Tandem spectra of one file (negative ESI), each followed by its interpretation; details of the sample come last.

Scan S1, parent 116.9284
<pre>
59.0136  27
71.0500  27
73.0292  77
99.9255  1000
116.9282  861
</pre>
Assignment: No confident match or formula. Elutes at 270 s. Energy setting: 35.

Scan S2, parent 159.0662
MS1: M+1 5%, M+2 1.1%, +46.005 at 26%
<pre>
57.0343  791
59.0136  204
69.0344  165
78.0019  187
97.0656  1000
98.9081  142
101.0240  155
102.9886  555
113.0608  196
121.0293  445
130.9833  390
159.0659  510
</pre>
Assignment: Ion formula C7H11O4-; adduct and structure open. Estimated probability 0.96. Elutes at 270 s. Energy setting: 35.
Peak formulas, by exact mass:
- 57.0343 C3H5O-
- 59.0136 C2H3O2-
- 69.0344 C4H5O- (loss of C3H6O3)
- 97.0656 C6H9O- (loss of CH2O3)
- 101.0240 C4H5O3- (loss of C3H6O)
- 113.0608 C6H9O2- (loss of CH2O2)
- 159.0659 C7H11O4- precursor

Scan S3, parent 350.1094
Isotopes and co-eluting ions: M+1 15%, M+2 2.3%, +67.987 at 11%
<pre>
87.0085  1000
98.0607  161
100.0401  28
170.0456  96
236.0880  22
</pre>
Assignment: Ion formula C13H20NO10-; adduct and structure open. Estimated probability 1.00. Elutes at 272 s. Energy setting: 35.
Peak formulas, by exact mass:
- 87.0085 C3H3O3-
- 98.0607 C5H8NO-
- 170.0456 C7H8NO4-

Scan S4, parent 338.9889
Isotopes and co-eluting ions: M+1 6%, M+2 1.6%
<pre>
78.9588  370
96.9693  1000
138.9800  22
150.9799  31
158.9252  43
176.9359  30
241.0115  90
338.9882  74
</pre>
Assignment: C6H13O12P2-; most likely C6H14O12P2 as [M-H]-. No structure assigned. Estimated probability 0.99. Elutes at 273 s. Energy setting: 35.
Peak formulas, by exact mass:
- 78.9588 O3P-
- 96.9693 H2O4P-
- 241.0115 C6H10O8P- (loss of H3PO4)
- 338.9882 C6H13O12P2- precursor
Candidates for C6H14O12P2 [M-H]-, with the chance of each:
- Fosfructose, O=P(O)(O)OCC1OC(O)(COP(=O)(O)O)C(O)C1O 0.30
- 1,6-di-O-phosphono-fructose, O=C(COP(=O)(O)O)C(O)C(O)C(O)COP(=O)(O)O 0.14
- Fructose 2,6-bisphosphate, O=P(O)(O)OCC1OC(CO)(OP(=O)(O)O)C(O)C1O 0.13
- not listed 0.43

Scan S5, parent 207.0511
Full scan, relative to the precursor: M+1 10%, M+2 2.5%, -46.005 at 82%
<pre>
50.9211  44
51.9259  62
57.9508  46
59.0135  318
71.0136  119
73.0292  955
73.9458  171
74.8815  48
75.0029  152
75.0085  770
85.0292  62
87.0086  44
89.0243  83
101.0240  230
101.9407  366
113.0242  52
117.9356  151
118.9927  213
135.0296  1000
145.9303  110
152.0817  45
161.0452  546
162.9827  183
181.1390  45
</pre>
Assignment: Ion formula C7H11O7-; adduct and structure open. Estimated probability 0.99. Elutes at 273 s. Energy setting: 35.
Peak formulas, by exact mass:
- 59.0135 C2H3O2-
- 71.0136 C3H3O2-
- 73.0292 C3H5O2-
- 75.0085 C2H3O3-
- 85.0292 C4H5O2-
- 87.0086 C3H3O3-
- 89.0243 C3H5O3-
- 101.0240 C4H5O3-
- 113.0242 C5H5O3- (loss of C2H6O4)
- 135.0296 C4H7O5- (loss of C3H4O2)
- 161.0452 C6H9O5- (loss of CH2O2)

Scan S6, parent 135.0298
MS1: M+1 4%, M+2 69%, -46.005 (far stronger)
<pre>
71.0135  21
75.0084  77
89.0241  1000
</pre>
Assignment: Ion formula C4H7O5-; adduct and structure open. Estimated probability 1.00. Elutes at 274 s. Energy setting: 35.
Peak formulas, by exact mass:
- 75.0084 C2H3O3- (loss of C2H4O2)
- 89.0241 C3H5O3- (loss of CH2O2)

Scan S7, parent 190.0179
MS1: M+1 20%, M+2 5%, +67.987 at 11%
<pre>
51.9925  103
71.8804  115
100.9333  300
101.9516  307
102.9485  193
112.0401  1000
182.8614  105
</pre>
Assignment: Unassigned. Elutes at 274 s. Energy setting: 35.

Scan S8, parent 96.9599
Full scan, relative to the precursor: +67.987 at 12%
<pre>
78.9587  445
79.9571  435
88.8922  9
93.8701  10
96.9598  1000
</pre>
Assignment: No confident match or formula. Elutes at 277 s. Energy setting: 35.

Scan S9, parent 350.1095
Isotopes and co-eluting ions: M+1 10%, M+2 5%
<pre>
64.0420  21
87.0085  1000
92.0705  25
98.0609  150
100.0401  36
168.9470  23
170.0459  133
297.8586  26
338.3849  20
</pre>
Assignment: C13H20NO10-; most likely C13H21NO10 as [M-H]-. No structure assigned. Estimated probability 0.95. Elutes at 277 s. Energy setting: 35.
Peak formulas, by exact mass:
- 87.0085 C3H3O3-
- 98.0609 C5H8NO-
- 170.0459 C7H8NO4-
Candidates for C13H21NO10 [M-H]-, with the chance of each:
- N-Acetyl-9-O-acetylneuraminic acid, CC(=O)NC1C(O)CC(O)(C(=O)O)OC1C(O)C(O)COC(C)=O 0.47
- 7-O-Acetyl-N-acetylneuraminic acid, CC(=O)NC1C(O)CC(O)(C(=O)O)OC1C(OC(C)=O)C(O)CO 0.10
- CC(=O)NC(C(O)CC(=O)C(=O)O)C(O)C(O)C(O)COC(C)=O 0.05
- CC(=O)NC1C(O)CC(O)(C(=O)O)OC1C(O)C(CO)OC(C)=O 0.04
- CC(=O)NC1C(OC(C)=O)CC(O)(C(=O)O)OC1C(O)C(O)CO 0.03
- not listed 0.31

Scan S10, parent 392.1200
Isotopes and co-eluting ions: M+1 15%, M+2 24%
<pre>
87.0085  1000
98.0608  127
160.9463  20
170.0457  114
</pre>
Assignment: C15H22NO11-; most likely C15H23NO11 as [M-H]-. No structure assigned. Class: Organooxygen compounds. Estimated probability 0.92. Elutes at 278 s. Energy setting: 35.
Peak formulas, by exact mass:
- 87.0085 C3H3O3-
- 98.0608 C5H8NO-
- 170.0457 C7H8NO4-
Candidates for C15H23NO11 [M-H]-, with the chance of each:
- CC(=O)NC1C(O)CC(O)(C(=O)O)OC1C(O)C(COC(C)=O)OC(C)=O 0.18
- CC(=O)NC1C(O)CC(O)(C(=O)O)OC1C(OC(C)=O)C(O)COC(C)=O 0.12
- CC(=O)NC(C(O)CC(=O)C(=O)O)C(O)C(OC(C)=O)C(O)COC(C)=O 0.03
- not listed 0.67

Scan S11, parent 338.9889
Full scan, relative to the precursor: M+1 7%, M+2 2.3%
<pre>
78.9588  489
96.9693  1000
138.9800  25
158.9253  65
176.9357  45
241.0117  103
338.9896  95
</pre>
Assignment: C6H13O12P2-; most likely C6H14O12P2 as [M-H]-. No structure assigned. Class: Organooxygen compounds. Estimated probability 0.99. Elutes at 279 s. Energy setting: 35.
Peak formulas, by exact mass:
- 78.9588 O3P-
- 96.9693 H2O4P-
- 241.0117 C6H10O8P- (loss of H3PO4)
- 338.9896 C6H13O12P2- precursor
Candidates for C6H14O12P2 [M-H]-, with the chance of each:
- Fosfructose, O=P(O)(O)OCC1OC(O)(COP(=O)(O)O)C(O)C1O 0.30
- 1,6-di-O-phosphono-fructose, O=C(COP(=O)(O)O)C(O)C(O)C(O)COP(=O)(O)O 0.14
- Fructose 2,6-bisphosphate, O=P(O)(O)OCC1OC(CO)(OP(=O)(O)O)C(O)C1O 0.13
- not listed 0.43

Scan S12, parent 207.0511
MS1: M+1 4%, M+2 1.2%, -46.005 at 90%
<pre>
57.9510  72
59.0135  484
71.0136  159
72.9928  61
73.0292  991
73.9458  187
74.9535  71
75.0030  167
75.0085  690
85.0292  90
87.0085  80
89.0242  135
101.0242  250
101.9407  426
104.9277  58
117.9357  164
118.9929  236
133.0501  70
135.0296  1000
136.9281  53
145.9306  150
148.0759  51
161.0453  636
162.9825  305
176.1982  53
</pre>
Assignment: Ion formula C7H11O7-; adduct and structure open. Estimated probability 0.99. Elutes at 279 s. Energy setting: 35.
Peak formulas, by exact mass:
- 59.0135 C2H3O2-
- 71.0136 C3H3O2-
- 72.9928 C2HO3-
- 73.0292 C3H5O2-
- 75.0085 C2H3O3-
- 85.0292 C4H5O2-
- 87.0085 C3H3O3-
- 89.0242 C3H5O3-
- 101.0242 C4H5O3-
- 133.0501 C5H9O4- (loss of C2H2O3)
- 135.0296 C4H7O5- (loss of C3H4O2)
- 161.0453 C6H9O5- (loss of CH2O2)

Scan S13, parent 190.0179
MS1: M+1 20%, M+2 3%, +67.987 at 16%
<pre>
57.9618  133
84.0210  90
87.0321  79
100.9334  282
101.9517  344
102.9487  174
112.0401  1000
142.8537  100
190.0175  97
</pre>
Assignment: No annotation. Elutes at 279 s. Energy setting: 35.

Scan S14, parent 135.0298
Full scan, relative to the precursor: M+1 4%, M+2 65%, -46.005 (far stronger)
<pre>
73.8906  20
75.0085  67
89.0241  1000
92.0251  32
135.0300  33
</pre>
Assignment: Ion formula C4H7O5-; adduct and structure open. Estimated probability 1.00. Elutes at 280 s. Energy setting: 35.
Peak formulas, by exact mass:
- 75.0085 C2H3O3- (loss of C2H4O2)
- 89.0241 C3H5O3- (loss of CH2O2)
- 135.0300 C4H7O5- precursor

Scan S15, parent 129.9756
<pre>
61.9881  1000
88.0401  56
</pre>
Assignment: Unknown. Elutes at 280 s. Energy setting: 35.

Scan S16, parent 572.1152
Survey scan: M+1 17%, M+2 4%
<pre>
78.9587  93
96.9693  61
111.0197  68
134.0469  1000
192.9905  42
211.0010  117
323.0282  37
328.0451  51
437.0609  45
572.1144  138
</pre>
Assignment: C19H23N7O12P-; most likely C19H24N7O12P as [M-H]-. No structure assigned. Estimated probability 0.99. Elutes at 283 s. Energy setting: 35.
Peak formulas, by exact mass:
- 78.9587 O3P-
- 96.9693 H2O4P-
- 111.0197 C4H3N2O2-
- 134.0469 C5H4N5-
- 192.9905 C5H6O6P-
- 211.0010 C5H8O7P-
- 437.0609 C15H14N6O8P-
- 572.1144 C19H23N7O12P- precursor
Candidates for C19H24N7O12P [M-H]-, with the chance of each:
- Nc1ncnc2c1ncn2C1OC(CO)C(OP(=O)(O)OCC2OC(n3ccc(=O)[nH]c3=O)C(O)C2O)C1O 0.48
- Uridylyladenosine, Nc1ncnc2c1ncn2C1OC(COP(=O)(O)OC2C(CO)OC(n3ccc(=O)[nH]c3=O)C2O)C(O)C1O 0.15
- Nc1ncnc2c1ncn2C1OC(CO)C(O)C1OP(=O)(O)OCC1OC(n2ccc(=O)[nH]c2=O)C(O)C1O 0.07
- Nc1ncnc2c1ncn2C1OC(COP(=O)(O)OC2C(O)C(CO)OC2n2ccc(O)nc2=O)C(O)C1O 0.05
- not listed 0.25

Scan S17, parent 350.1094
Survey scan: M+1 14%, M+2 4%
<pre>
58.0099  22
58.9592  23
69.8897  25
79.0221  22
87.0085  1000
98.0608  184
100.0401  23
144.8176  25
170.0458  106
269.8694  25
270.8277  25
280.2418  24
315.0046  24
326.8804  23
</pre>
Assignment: C13H20NO10-; most likely C13H21NO10 as [M-H]-. No structure assigned. Estimated probability 0.94. Elutes at 283 s. Energy setting: 35.
Peak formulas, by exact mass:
- 87.0085 C3H3O3-
- 98.0608 C5H8NO-
- 170.0458 C7H8NO4-
Candidates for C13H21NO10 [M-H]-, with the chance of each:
- N-Acetyl-9-O-acetylneuraminic acid, CC(=O)NC1C(O)CC(O)(C(=O)O)OC1C(O)C(O)COC(C)=O 0.47
- 7-O-Acetyl-N-acetylneuraminic acid, CC(=O)NC1C(O)CC(O)(C(=O)O)OC1C(OC(C)=O)C(O)CO 0.10
- CC(=O)NC(C(O)CC(=O)C(=O)O)C(O)C(O)C(O)COC(C)=O 0.05
- CC(=O)NC1C(O)CC(O)(C(=O)O)OC1C(O)C(CO)OC(C)=O 0.04
- CC(=O)NC1C(OC(C)=O)CC(O)(C(=O)O)OC1C(O)C(O)CO 0.03
- not listed 0.31

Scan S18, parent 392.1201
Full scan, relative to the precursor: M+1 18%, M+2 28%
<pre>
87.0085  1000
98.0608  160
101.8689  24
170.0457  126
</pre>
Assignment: C15H22NO11-; most likely C15H23NO11 as [M-H]-. No structure assigned. Estimated probability 0.92. Elutes at 283 s. Energy setting: 35.
Peak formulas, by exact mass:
- 87.0085 C3H3O3-
- 98.0608 C5H8NO-
- 170.0457 C7H8NO4-
Candidates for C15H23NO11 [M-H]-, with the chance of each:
- CC(=O)NC1C(O)CC(O)(C(=O)O)OC1C(O)C(COC(C)=O)OC(C)=O 0.18
- CC(=O)NC1C(O)CC(O)(C(=O)O)OC1C(OC(C)=O)C(O)COC(C)=O 0.12
- CC(=O)NC(C(O)CC(=O)C(=O)O)C(O)C(OC(C)=O)C(O)COC(C)=O 0.03
- not listed 0.67

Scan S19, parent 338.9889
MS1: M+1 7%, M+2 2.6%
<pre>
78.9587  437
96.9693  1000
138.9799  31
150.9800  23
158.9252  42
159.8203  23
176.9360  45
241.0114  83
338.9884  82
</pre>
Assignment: C6H13O12P2-; most likely C6H14O12P2 as [M-H]-. No structure assigned. Estimated probability 0.99. Elutes at 284 s. Energy setting: 35.
Peak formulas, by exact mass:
- 78.9587 O3P-
- 96.9693 H2O4P-
- 241.0114 C6H10O8P- (loss of H3PO4)
- 338.9884 C6H13O12P2- precursor
Candidates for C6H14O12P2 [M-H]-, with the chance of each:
- Fosfructose, O=P(O)(O)OCC1OC(O)(COP(=O)(O)O)C(O)C1O 0.30
- 1,6-di-O-phosphono-fructose, O=C(COP(=O)(O)O)C(O)C(O)C(O)COP(=O)(O)O 0.14
- Fructose 2,6-bisphosphate, O=P(O)(O)OCC1OC(CO)(OP(=O)(O)O)C(O)C1O 0.13
- not listed 0.43

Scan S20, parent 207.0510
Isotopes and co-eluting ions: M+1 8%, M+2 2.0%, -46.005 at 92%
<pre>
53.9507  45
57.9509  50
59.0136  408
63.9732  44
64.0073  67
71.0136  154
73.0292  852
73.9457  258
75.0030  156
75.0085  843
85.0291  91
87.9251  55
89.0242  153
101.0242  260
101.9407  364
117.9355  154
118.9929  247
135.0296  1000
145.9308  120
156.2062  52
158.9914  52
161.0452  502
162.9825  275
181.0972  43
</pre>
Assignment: Ion formula C7H11O7-; adduct and structure open. Estimated probability 0.99. Elutes at 284 s. Energy setting: 35.
Peak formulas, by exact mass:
- 59.0136 C2H3O2-
- 71.0136 C3H3O2-
- 73.0292 C3H5O2-
- 75.0085 C2H3O3-
- 85.0291 C4H5O2-
- 89.0242 C3H5O3-
- 101.0242 C4H5O3-
- 135.0296 C4H7O5- (loss of C3H4O2)
- 161.0452 C6H9O5- (loss of CH2O2)

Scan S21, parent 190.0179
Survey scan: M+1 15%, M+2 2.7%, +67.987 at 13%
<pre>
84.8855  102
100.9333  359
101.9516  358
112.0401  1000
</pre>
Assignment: C6H8NO4S-; most likely C6H9NO4S as [M-H]-. No structure assigned. Estimated probability 0.97. Elutes at 285 s. Energy setting: 35.
Peak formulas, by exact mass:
- 112.0401 C5H6NO2- (loss of CH2O2S)
Candidates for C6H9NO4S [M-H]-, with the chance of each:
- 2-methyl-1,3-thiazolidine-2,4-dicarboxylic acid, CC1(C(=O)O)NC(C(=O)O)CS1 0.14
- 2-(2-oxopropanoylamino)-3-sulfanylpropanoic acid, CC(=O)C(=O)NC(CS)C(=O)O (in silico) 0.04
- not listed 0.82

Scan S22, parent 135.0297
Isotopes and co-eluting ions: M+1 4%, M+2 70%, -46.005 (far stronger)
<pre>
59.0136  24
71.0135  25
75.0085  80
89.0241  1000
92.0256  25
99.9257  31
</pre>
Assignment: Ion formula C4H7O5-; adduct and structure open. Estimated probability 1.00. Elutes at 285 s. Energy setting: 35.
Peak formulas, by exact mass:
- 75.0085 C2H3O3- (loss of C2H4O2)
- 89.0241 C3H5O3- (loss of CH2O2)

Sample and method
Source: Homo sapiens
MS platform: Thermo Fusion Tribrid Orbitrap
Study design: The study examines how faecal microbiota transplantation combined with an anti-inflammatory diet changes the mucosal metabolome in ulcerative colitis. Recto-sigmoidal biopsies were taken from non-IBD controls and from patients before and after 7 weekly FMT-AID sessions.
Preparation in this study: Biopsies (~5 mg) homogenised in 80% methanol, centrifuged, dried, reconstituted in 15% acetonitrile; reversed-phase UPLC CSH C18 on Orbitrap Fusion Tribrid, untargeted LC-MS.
Clinical group: ulcerative colitis
Material: colon biopsy
Treatment: before FMT-AID
This injection: factor: Pre-FMT
Dataset: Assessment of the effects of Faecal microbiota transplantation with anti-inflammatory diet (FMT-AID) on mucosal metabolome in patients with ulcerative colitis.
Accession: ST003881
